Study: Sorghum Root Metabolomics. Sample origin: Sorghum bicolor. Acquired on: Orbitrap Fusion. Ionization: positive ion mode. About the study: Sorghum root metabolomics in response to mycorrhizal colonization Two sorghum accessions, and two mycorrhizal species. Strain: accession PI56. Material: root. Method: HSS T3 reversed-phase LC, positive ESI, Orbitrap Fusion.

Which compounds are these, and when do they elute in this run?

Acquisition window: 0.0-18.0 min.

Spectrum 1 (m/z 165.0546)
91.0538 27 <C7H7+>; 95.0487 100 <C6H7O+>; 103.0538 5 <C8H7+>; 105.0442 7; 109.0644 3; 119.0487 39 <C8H7O+>; 123.0436 36 <C7H7O2+>; 134.9247 2; 147.0434 2
Result: Composition C9H9O3+; not identified further. It comes off at 162 s.

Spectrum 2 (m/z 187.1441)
82.0646 6 <C5H8N+>; 84.0803 7 <C5H10N+>; 96.0803 20 <C6H10N+>; 97.0755 77 <C5H9N2+>; 97.0881 55; 111.0912 15 <C6H11N2+>; 112.0990 100; 114.0908 46 <C6H12NO+>; 122.0958 9 <C8H12N+>; 154.1222 12
Result: Likely formula C9H18N2O2 ([M+H]+, ion C9H19N2O2+). It comes off at 270 s.

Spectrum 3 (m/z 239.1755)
81.0695 10 <C6H9+>; 95.0851 4 <C7H11+>; 100.0391 3; 121.0652 2; 123.1165 88 <C9H15+>; 138.0909 2; 148.0757 4; 166.0861 100 <C9H12NO2+>; 221.1623 2; 239.1761 17 <C13H23N2O2+ precursor>
Result: Likely formula C13H22N2O2 ([M+H]+, ion C13H23N2O2+). It comes off at 212 s.
Ranked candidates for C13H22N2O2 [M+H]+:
- 1-(2,2,6,6-tetramethylpiperidin-4-yl)pyrrolidine-2,5-dione, CC1(C)CC(N2C(=O)CCC2=O)CC(C)(C)N1 (0.49)
- 1-(2,2,6,6-tetramethylpiperidin-4-yl)pyrrolidine-2,4-dione, CC1(C)CC(N2CC(=O)CC2=O)CC(C)(C)N1 (0.12)
- 3-(2,2,6,6-tetramethylpiperidin-4-yl)pyrrolidine-2,5-dione, CC1(C)CC(C2CC(=O)NC2=O)CC(C)(C)N1 (0.04)
- not listed (0.35)

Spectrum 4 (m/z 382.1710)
90.0545 79 <C3H8NO2+>; 116.0341 18 <C4H6NO3+>; 124.0752 10 <C7H10NO+>; 142.0858 7 <C7H12NO2+>; 166.0867 7 <C9H12NO2+>; 174.1119 10 <C8H16NO3+>; 184.0966 63 <C9H14NO3+>; 202.1071 91 <C9H16NO4+>; 220.1176 100 <C9H18NO5+>; 374.3161 5
Result: Composition C15H28NO10+; not identified further. Class: Fatty Acyls. It comes off at 221 s.

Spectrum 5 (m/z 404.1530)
156.9644 3; 242.0998 14 <C9H17NNaO5+>; 287.1102 29 <C11H20NaO7+>; 333.1151 7 <C12H22NaO9+>; 404.1525 100 <C15H27NNaO10+ precursor>
Result: Likely formula C15H27NO10 ([M+Na]+, ion C15H27NNaO10+). It comes off at 219 s.
Ranked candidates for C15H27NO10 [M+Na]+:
- CC(C)(COC1OC(CO)C(O)C(O)C1O)C(O)C(=O)NCCC(=O)O (0.19)
- not listed (0.81)

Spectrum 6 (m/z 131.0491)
89.9394 9; 90.9472 7; 95.0487 42; 102.0467 2; 103.0537 100 <C8H7+>; 105.0442 13; 107.9499 11; 125.9604 13
Result: Composition C9H7O+; not identified further. It comes off at 220 s.

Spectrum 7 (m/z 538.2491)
86.0960 64 <C5H12N+>; 132.1015 100 <C6H14NO2+>; 167.0700 24 <C9H11O3+>; 176.1134 2; 177.0544 13 <C10H9O3+>; 209.0806 9 <C11H13O4+>; 227.0913 6 <C11H15O5+>; 308.3723 2
Result: Tentative composition C23H40NO13+. It comes off at 163 s.

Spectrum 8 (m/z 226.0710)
110.0595 15 <C6H8NO+>; 134.0594 14 <C8H8NO+>; 136.0753 81 <C8H10NO+>; 139.0022 15; 140.0705 14 <C7H10NO2+>; 152.0702 100 <C8H10NO2+>; 154.0860 12 <C8H12NO2+>; 162.0547 14 <C9H8NO2+>; 180.0651 57 <C9H10NO3+>; 182.0810 16 <C9H12NO3+>
Result: Likely formula C10H11NO5 ([M+H]+, ion C10H12NO5+). It comes off at 292 s.

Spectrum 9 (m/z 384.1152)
136.0619 7 <C5H6N5+ protonated adenine>; 148.1086 3; 162.0772 14 <C7H8N5+>; 188.0560 6 <C8H6N5O+>; 192.0502 8; 206.0682 8; 216.9500 4; 234.0621 13 <C9H8N5O3+>; 252.0726 100 <C9H10N5O4+ from *n1cnc2c(NC(CC(=O)O)C(=O)O)ncnc21>
Result: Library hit: S-N6-succinyladenosine; C14H17N5O8; [M+H]+; n1cnc(NC(CC(=O)O)C(=O)O)c2ncn(C3OC(CO)C(O)C3O)c12. Compound class: Purine nucleosides. It comes off at 221 s.

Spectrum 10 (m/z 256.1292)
83.0601 12 <C4H7N2+>; 86.0597 6 <C4H8NO+>; 97.0757 3; 109.0756 4 <C6H9N2+>; 114.0547 27 <C5H8NO2+>; 124.0391 50 <C6H6NO2+>; 127.0500 20 <C5H7N2O2+>; 127.0863 8 <C6H11N2O+>; 155.0815 100 <C7H11N2O2+>; 239.1027 3
Result: Composition C11H18N3O4+; not identified further. Class: Carboxylic acids and derivatives. It comes off at 162 s.

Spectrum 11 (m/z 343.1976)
124.0754 28 <C7H10NO+>; 142.0859 44 <C7H12NO2+>; 152.0702 14 <C8H10NO2+>; 168.0893 18 <C8H12N2O2+•>; 211.1074 20 <C10H15N2O3+>; 229.1545 100 <C11H21N2O3+>; 254.1864 34 <C13H24N3O2+>; 284.1239 13 <C12H18N3O5+>; 326.1710 79 <C15H24N3O5+>; 343.1979 61 <C15H27N4O5+ precursor>
Result: Composition C15H27N4O5+; not identified further. It comes off at 161 s.

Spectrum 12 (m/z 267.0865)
133.0271 7 <C8H5O2+>; 147.0437 24 <C9H7O2+>; 153.0543 28 <C8H9O3+>; 161.0596 15 <C10H9O2+>; 162.0312 11 <C9H6O3+•>; 177.0544 100 <C10H9O3+>; 192.0414 13 <C10H8O4+•>; 203.0705 8 <C12H11O3+>; 207.0649 7 <C11H11O4+>; 255.2323 6
Result: Composition C13H15O6+; not identified further. It comes off at 213 s.

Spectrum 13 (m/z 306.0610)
160.0747 10 <C10H10NO+>; 174.0910 93 <C11H12NO+>; 188.0709 9 <C11H10NO2+>; 190.0860 29 <C11H12NO2+>; 200.0697 11 <C12H10NO2+>; 216.0652 37 <C12H10NO3+>; 218.0810 50 <C12H12NO3+>; 234.0762 13 <C12H12NO4+>; 262.0709 100 <C13H12NO5+>; 306.0605 15 <C14H12NO7+ precursor>
Result: Formula only (level 4): C14H11NO7, [M+H]+. It comes off at 177 s.

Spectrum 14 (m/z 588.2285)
91.0537 5 <C7H7+>; 119.0488 5 <C8H7O+>; 123.0438 10 <C7H7O2+>; 136.0753 59; 147.0441 11 <C9H7O2+>; 165.0544 100 <C9H9O3+>; 167.0698 7 <C9H11O3+>; 177.0549 6 <C10H9O3+>; 182.0810 70 <C9H12NO3+>
Result: The ion is best explained as C26H38NO14+. It comes off at 164 s.

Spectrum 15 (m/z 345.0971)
196.0518 8; 211.0751 50 <C14H11O2+>; 228.0772 10; 239.0701 18 <C15H11O3+>; 256.0723 7; 259.1180 11; 271.0957 9 <C16H15O4+>; 284.1138 8; 299.0914 100 <C17H15O5+>; 302.1245 25
Result: Likely formula C18H16O7 ([M+H]+, ion C18H17O7+). Class: 2-arylbenzofuran flavonoids. It comes off at 331 s.
Ranked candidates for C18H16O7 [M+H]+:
- COc1cc(-c2oc3cc(OC)c(O)cc3c2CC(=O)O)ccc1O (in silico) (0.16)
- COc1cc(C=O)cc(-c2cc(C=CC(=O)O)cc(OC)c2O)c1O (0.07)
- not listed (0.77)

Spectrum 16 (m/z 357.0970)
162.0671 7; 177.0543 16 <C10H9O3+>; 223.0749 5 <C15H11O2+>; 240.0771 6; 268.0729 13 <C16H12O4+•>; 281.0810 13; 283.0964 35 <C17H15O4+>; 296.0668 6; 311.0912 100 <C18H15O5+>; 315.0861 5 <C17H15O6+>
Result: Composition C19H17O7+; not identified further. It comes off at 328 s.

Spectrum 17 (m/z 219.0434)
86.9900 11 <C3H3OS+>; 97.0390 16 <C4H5N2O+>; 98.0232 100 <C4H4NO2+>; 100.0210 45 <C4H6NS+>; 102.0003 12 <C3H4NOS+>; 115.0497 48 <C4H7N2O2+>; 128.0161 11 <C5H6NOS+>; 129.0112 32 <C4H5N2OS+>; 129.9952 33 <C4H4NO2S+>; 132.9951 10 <C4H5O3S+>
Result: Composition C7H11N2O4S+; not identified further. Class: Carboxylic acids and derivatives. It comes off at 167 s.

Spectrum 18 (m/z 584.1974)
120.0803 100; 131.0488 5 <C9H7O+>; 149.0589 4; 166.0859 73 <C9H12NO2+>; 214.1653 3; 264.7959 3
Result: Precursor ion composition C26H34NO14+; no structure assigned. It comes off at 216 s.

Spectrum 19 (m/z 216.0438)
86.0055 11 <C3H4NS+>; 98.0055 19 <C4H4NS+>; 100.0211 3; 116.0161 7 <C4H6NOS+>; 125.0165 100 <C5H5N2S+>; 129.0114 18 <C4H5N2OS+>; 129.9955 6 <C4H4NO2S+>; 143.0272 6 <C5H7N2OS+>; 171.0222 22 <C6H7N2O2S+>; 175.0172 12 <C5H7N2O3S+>
Result: Likely formula C7H9N3O3S ([M+H]+, ion C7H10N3O3S+). It comes off at 210 s.
Ranked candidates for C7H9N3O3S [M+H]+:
- 2-(2-acetamido-1,3-thiazol-4-yl)-2-aminoacetic acid, CC(=O)Nc1nc(C(N)C(=O)O)cs1 (0.06)
- NC(=O)CNc1nc(CC(=O)O)cs1 (0.06)
- not listed (0.88)

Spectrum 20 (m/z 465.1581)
171.0617 8 <C6H12NaO4+>; 213.1178 2; 275.0743 3 <C11H15O8+>; 317.0840 33 <C11H18NaO9+>; 333.1151 22 <C12H22NaO9+>; 335.0941 39 <C11H20NaO10+>; 465.1573 100 <C17H30NaO13+ precursor>
Result: Likely formula C17H30O13 ([M+Na]+, ion C17H30NaO13+). It comes off at 164 s.

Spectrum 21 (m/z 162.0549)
89.0382 7 <C7H5+>; 106.0646 21 <C7H8N+>; 107.0486 20 <C7H7O+>; 115.9693 13; 116.0491 30 <C8H6N+>; 134.0597 36 <C8H8NO+>; 142.9750 3; 144.0439 100 <C9H6NO+>; 162.0546 57 <C9H8NO2+ precursor>
Result: Likely formula C9H7NO2 ([M+H]+, ion C9H8NO2+). Class: Quinolines and derivatives. It comes off at 166 s.
Ranked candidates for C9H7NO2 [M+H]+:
- Quinoline-4,8-diol, Oc1ccnc2c(O)cccc12 (0.06)
- quinoline-2,6-diol, Oc1ccc2nc(O)ccc2c1 (0.05)
- 1,5-isoquinolinediol, O=c1[nH]ccc2c(O)cccc12 (0.04)
- 4,6-Dihydroxyquinoline, O=c1cc[nH]c2ccc(O)cc12 (0.04)
- not listed (0.81)

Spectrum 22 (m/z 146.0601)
82.0728 2; 91.0538 40 <C7H7+>; 95.0486 8; 103.0540 6 <C8H7+>; 117.0569 13 <C8H7N+•>; 118.0646 34 <C8H8N+>; 119.0487 3; 128.0490 100 <C9H6N+>; 129.0443 7; 146.0596 67 <C9H8NO+ precursor>
Result: Composition C9H8NO+; not identified further. Class: Isoquinolines and derivatives. Possibly formed in the source. It comes off at 327 s.

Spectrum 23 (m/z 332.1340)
81.0331 7 <C5H5O+>; 85.0280 100 <C4H5O2+>; 91.0386 6 <C3H7O3+>; 97.0280 38 <C5H5O2+>; 107.0487 46 <C7H7O+>; 109.0278 9 <C6H5O2+>; 109.9464 6; 127.0385 36 <C6H7O3+>; 145.0488 17 <C6H9O4+>; 173.0591 9 <C11H9O2+>
Result: Composition C14H22NO8+; not identified further. It comes off at 276 s.

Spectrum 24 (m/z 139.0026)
93.0448 8; 95.0490 16; 111.0072 100 <C5H3O3+>; 111.0436 10; 121.0286 10; 121.0390 12
Result: Composition C6H3O4+; not identified further. It comes off at 177 s.

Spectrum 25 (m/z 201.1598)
81.0694 14 <C6H9+>; 83.0488 8 <C5H7O+>; 84.0804 19 <C5H10N+>; 94.0648 13 <C6H8N+>; 95.0850 6 <C7H11+>; 112.0752 86 <C6H10NO+>; 123.1164 100 <C9H15+>; 138.1274 19 <C9H16N+>; 168.1374 6; 201.1593 18 <C10H21N2O2+ precursor>
Result: Composition C10H21N2O2+; not identified further. It comes off at 226 s.

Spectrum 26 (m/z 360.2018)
89.0593 11 <C4H9O2+>; 103.0538 2; 120.0804 100; 131.0488 4 <C9H7O+>; 133.0856 6 <C6H13O3+>; 149.0594 3; 151.0962 1; 166.0862 34 <C9H12NO2+>; 195.1227 4
Result: Formula only (level 4): ion C17H30NO7+; adduct uncertain. It comes off at 220 s.

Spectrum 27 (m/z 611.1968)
103.0213 3; 121.0280 100 <C7H5O2+>; 167.0704 4; 210.8498 3; 213.9405 3; 222.8545 3; 266.1572 3; 287.0919 4; 354.3145 3; 477.4477 3
Result: Composition C28H35O15+; not identified further. It comes off at 253 s.

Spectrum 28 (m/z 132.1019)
86.0960 100 <C5H12N+>; 95.0486 12; 104.0489 5
Result: Likely formula C6H13NO2 ([M+H]+, ion C6H14NO2+). Class: Carboxylic acids and derivatives. It comes off at 166 s.
Ranked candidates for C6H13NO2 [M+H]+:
- Leucine, CC(C)CC(N)C(=O)O (0.09)
- Isoleucine, CCC(C)C(N)C(=O)O (0.05)
- Norleucine, CCCCC(N)C(=O)O (0.04)
- not listed (0.82)

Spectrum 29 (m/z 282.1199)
98.8601 4; 147.1843 4; 150.0771 100 <C6H8N5+>; 173.0596 6; 258.9362 6
Result: Composition C11H16N5O4+; not identified further. It comes off at 192 s.
